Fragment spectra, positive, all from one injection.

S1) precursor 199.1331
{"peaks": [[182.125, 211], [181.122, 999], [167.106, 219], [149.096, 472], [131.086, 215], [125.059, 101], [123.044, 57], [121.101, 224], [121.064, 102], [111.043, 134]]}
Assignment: Ion formula C11H19O3+; adduct and structure open. Retention time: 236 s.

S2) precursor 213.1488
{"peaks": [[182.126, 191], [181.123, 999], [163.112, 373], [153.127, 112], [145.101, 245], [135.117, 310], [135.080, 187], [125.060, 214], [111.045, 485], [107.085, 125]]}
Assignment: Ion formula C12H21O3+; adduct and structure open. Retention time: 247 s.

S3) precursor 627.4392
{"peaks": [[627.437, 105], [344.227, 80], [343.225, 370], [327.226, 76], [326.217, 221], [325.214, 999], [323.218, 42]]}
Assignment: Ion formula C40H60NaO4+; adduct and structure open. Retention time: 457 s.

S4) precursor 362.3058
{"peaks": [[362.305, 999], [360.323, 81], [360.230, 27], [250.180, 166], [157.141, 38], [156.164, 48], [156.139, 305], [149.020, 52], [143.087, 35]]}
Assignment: Ion formula C23H40NO2+; adduct and structure open. Retention time: 590 s.

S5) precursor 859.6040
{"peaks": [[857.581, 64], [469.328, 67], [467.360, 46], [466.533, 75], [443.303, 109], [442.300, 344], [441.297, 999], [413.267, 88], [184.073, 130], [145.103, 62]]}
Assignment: Ion formula C52H84NaO8+; adduct and structure open. Retention time: 620 s.

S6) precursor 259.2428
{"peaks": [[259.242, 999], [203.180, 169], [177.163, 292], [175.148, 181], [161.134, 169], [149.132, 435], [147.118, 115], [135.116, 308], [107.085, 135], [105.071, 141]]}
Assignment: Ion formula C19H31+; adduct and structure open. Retention time: 482 s.

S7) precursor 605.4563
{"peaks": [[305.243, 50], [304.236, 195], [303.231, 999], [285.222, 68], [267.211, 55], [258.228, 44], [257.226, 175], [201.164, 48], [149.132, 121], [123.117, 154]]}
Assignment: Ion formula C40H61O4+; adduct and structure open. Retention time: 457 s.

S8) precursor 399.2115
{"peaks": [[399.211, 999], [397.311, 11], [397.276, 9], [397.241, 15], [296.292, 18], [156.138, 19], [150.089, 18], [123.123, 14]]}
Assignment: No annotation. Retention time: 534 s.

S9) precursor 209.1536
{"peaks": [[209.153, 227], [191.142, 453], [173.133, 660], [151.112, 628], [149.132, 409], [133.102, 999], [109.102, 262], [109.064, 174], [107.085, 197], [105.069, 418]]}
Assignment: Ion formula C13H21O2+; adduct and structure open. Retention time: 222 s.

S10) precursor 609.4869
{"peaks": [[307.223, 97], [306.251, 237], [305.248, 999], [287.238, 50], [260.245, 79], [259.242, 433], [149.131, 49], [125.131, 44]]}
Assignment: Ion formula C40H65O4+; adduct and structure open. Retention time: 450 s.

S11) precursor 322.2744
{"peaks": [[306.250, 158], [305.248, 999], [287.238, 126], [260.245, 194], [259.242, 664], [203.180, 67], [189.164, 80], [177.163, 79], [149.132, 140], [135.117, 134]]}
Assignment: Ion formula C20H36NO2+; adduct and structure open. Retention time: 484 s.

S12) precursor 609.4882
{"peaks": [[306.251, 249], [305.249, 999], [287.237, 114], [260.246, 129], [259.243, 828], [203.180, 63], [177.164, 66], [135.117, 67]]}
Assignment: Ion formula C40H65O4+; adduct and structure open. Retention time: 483 s.

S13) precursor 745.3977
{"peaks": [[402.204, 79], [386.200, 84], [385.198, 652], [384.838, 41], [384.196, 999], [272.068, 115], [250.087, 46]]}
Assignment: Ion formula C48H54N2NaO4+; adduct and structure open. Retention time: 486 s.

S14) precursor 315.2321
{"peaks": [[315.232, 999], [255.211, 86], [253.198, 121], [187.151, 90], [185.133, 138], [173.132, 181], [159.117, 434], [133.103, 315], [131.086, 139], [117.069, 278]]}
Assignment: Ion C21H31O2+, likely [M+H]+ of C21H30O2; structure open. Retention time: 503 s.
Possible structures for C21H30O2 [M+H]+ (probability): Methyl dehydroabietate, COC(=O)C1(C)CCCC2(C)c3ccc(C(C)C)cc3CCC12: 0.45; other: 0.55

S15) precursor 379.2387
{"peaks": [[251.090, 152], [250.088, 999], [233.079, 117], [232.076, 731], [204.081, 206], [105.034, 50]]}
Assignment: Level 3: C24H27NO2 | [M+NH4]+ | Octocrylene or isomer | CCCCC(CC)COC(=O)C(C#N)=C(c1ccccc1)c1ccccc1. Retention time: 485 s.

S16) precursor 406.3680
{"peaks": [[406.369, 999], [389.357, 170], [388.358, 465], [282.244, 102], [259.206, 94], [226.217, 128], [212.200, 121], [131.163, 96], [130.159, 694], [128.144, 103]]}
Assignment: Ion formula C26H48NO2+; adduct and structure open. Retention time: 529 s.

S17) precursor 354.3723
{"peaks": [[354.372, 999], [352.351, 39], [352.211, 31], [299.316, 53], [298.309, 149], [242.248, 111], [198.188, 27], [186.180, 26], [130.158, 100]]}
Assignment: Ion C23H48NO+, likely [M+H]+ of C23H47NO; structure open. Retention time: 649 s.
Possible structures for C23H47NO [M+H]+ (probability): CCCCCCCCCCCCCCC(=O)N(CCCC)CCCC (in silico): 0.15; N,N-bis(2-methylpropyl)pentadecanamide, CCCCCCCCCCCCCCC(=O)N(CC(C)C)CC(C)C: 0.07; other: 0.78

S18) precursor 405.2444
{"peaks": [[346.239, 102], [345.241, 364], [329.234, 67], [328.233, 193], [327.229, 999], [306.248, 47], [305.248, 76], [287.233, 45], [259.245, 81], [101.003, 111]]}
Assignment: Unknown. Retention time: 483 s.

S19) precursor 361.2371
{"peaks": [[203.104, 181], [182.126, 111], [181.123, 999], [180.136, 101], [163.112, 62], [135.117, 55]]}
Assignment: Ion formula C22H33O4+; adduct and structure open. Retention time: 195 s.

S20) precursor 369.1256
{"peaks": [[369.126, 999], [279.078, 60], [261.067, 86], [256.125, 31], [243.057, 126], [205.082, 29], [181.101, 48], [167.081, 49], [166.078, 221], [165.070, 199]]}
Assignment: Ion formula C21H22O4P+; adduct and structure open. Retention time: 416 s.

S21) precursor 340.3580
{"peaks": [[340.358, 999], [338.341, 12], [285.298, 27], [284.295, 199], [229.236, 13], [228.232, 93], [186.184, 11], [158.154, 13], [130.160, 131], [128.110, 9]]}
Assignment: Ion C22H46NO+, likely [M+H]+ of C22H45NO; structure open. Likely class: Fatty Acyls. Retention time: 632 s.
Possible structures for C22H45NO [M+H]+ (probability): N,N-dibutyltetradecanamide, CCCCCCCCCCCCCC(=O)N(CCCC)CCCC: 0.30; other: 0.70

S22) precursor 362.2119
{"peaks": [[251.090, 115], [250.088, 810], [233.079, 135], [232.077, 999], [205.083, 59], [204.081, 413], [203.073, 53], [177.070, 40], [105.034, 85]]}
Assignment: C24H27NO2, seen as [M+H]+. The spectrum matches Octocrylene, CCCCC(CC)COC(=O)C(C#N)=C(c1ccccc1)c1ccccc1 (MSI level 2). Retention time: 486 s.

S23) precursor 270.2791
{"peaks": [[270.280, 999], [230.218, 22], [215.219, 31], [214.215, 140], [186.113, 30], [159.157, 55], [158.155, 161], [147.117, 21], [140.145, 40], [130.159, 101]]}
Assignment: Ion formula C17H36NO+; adduct and structure open. Retention time: 476 s.

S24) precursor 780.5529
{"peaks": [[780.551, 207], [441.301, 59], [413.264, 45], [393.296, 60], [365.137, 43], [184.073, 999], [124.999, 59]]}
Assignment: phosphatidylcholine; PC 36:5; C44H78NO8P; [M+H]+. Only the total of carbons and double bonds is known. Retention time: 627 s.

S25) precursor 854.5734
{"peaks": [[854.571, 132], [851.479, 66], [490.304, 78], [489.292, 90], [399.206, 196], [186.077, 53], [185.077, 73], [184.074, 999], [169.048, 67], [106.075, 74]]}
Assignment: Level 3: PC 42:10 | C50H80NO8P | [M+H]+. Retention time: 520 s.

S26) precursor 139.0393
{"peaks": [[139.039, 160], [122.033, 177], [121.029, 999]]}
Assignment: Ion C7H7O3+, likely [M+H]+ of C7H6O3; structure open. Retention time: 492 s.
Possible structures for C7H6O3 [M+H]+ (probability): Salicylic acid, O=C(O)c1ccccc1O: 0.36; 3-(furan-2-yl)prop-2-enoic acid, O=C(O)C=Cc1ccco1: 0.04; other: 0.60

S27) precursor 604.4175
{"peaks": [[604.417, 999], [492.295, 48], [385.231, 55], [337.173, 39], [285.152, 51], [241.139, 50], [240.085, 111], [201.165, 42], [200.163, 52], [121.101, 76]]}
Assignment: Unknown. Retention time: 564 s.

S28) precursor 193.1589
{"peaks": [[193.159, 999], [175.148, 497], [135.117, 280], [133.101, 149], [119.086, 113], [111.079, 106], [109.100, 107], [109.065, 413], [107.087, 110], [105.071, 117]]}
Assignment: Ion formula C13H21O+; adduct and structure open. Retention time: 296 s.
Possible structures for C13H20O [M+H]+ (probability): Ionone, CC(=O)C=CC1C(C)=CCCC1(C)C: 0.39; pseudoionone, CC(=O)C=CC=C(C)CCC=C(C)C: 0.10; 7-methyl-4-propan-2-yl-1,3,3a,4,5,7a-hexahydroinden-2-one, CC1=CCC(C(C)C)C2CC(=O)CC12: 0.04; other: 0.47

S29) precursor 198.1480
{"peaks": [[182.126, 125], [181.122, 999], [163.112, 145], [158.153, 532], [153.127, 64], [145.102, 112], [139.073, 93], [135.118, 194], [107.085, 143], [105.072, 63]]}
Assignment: Ion formula C11H20NO2+; adduct and structure open. Retention time: 196 s.

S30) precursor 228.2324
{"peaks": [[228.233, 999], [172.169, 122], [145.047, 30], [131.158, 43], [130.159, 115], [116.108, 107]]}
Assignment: Ion C14H30NO+, likely [M+H]+ of C14H29NO; structure open. Retention time: 350 s.

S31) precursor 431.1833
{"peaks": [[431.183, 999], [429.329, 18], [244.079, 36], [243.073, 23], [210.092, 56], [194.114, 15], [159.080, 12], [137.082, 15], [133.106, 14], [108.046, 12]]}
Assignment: Not annotated. Retention time: 510 s.

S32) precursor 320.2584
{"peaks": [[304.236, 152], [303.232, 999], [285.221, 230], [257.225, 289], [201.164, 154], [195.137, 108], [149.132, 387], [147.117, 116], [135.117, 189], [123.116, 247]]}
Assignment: Ion formula C20H34NO2+; adduct and structure open. Retention time: 457 s.

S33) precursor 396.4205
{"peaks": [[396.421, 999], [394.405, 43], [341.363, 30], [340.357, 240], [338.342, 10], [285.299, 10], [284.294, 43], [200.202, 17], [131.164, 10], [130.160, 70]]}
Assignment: Ion C26H54NO+, likely [M+H]+ of C26H53NO; structure open. Retention time: 740 s.
Possible structures for C26H53NO [M+H]+ (probability): N,N-dibutyloctadecanamide, CCCCCCCCCCCCCCCCCC(=O)N(CCCC)CCCC: 0.24; N,N-bis(2-methylpropyl)octadecanamide, CCCCCCCCCCCCCCCCCC(=O)N(CC(C)C)CC(C)C: 0.21; N,N-di(butan-2-yl)octadecanamide, CCCCCCCCCCCCCCCCCC(=O)N(C(C)CC)C(C)CC: 0.04; other: 0.51

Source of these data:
Organism or sample type: Cyanobacteria
MS platform: maXis
Project: Cyanobacteria Plate 32 33 34
Tags: cyanobacterial extracts
